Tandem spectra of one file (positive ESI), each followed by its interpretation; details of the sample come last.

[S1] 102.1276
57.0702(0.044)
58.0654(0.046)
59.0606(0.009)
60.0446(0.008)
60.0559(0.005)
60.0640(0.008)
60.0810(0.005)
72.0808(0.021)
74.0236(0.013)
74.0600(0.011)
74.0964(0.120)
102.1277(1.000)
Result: Likely formula C6H15N ([M+H]+, ion C6H16N+). (p = 0.91). Eluted at 446 s.
Peak assignments: 57.0702 C4H9+ loss of C2H7N | 58.0654 C3H8N+ loss of C3H8 | 60.0810 C3H10N+ loss of C3H6 | 72.0808 C4H10N+ loss of C2H6 | 74.0964 C4H12N+ loss of C2H4 | 102.1277 C6H16N+ (precursor)
Chance of each structure for C6H15N [M+H]+: Triethylamine, CCN(CC)CC, p=0.44 | none of these, p=0.56

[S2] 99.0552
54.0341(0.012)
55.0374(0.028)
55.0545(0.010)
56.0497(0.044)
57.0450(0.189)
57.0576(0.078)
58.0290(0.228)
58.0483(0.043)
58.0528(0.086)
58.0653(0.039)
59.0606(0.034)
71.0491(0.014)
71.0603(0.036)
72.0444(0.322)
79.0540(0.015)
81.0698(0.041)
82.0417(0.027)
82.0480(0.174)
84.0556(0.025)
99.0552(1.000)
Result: Ion formula C4H7N2O+; adduct and structure open. (p = 1.00). Eluted at 447 s.
Peak assignments: 56.0497 C3H6N+ loss of HNCO | 57.0450 C2H5N2+ loss of C2H2O | 58.0290 C2H4NO+ loss of C2H3N | 71.0603 C3H7N2+ loss of CO | 72.0444 C3H6NO+ loss of HCN | 99.0552 C4H7N2O+ (precursor)

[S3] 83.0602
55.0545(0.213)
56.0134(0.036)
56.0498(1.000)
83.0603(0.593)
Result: Likely formula C4H6N2 ([M+H]+, ion C4H7N2+). Likely class: Azoles. (p = 0.98). Eluted at 448 s.
Peak assignments: 56.0498 C3H6N+ loss of HCN | 83.0603 C4H7N2+ (precursor)
Chance of each structure for C4H6N2 [M+H]+: Fomepizole, Cc1cn[nH]c1, p=0.39 | 4-methylimidazole, Cc1cnc[nH]1, p=0.12 | 2-Methylimidazole, Cc1ncc[nH]1, p=0.05 | none of these, p=0.44

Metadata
Sample origin: Mus musculus
Instrument: Thermo Exactive Plus Orbitrap
Time: 9 h
Material: bone marrow-derived macrophages
Genotype: wild type
Method: HILIC, positive mode
Treatment: cystine starvation plus LPS
Run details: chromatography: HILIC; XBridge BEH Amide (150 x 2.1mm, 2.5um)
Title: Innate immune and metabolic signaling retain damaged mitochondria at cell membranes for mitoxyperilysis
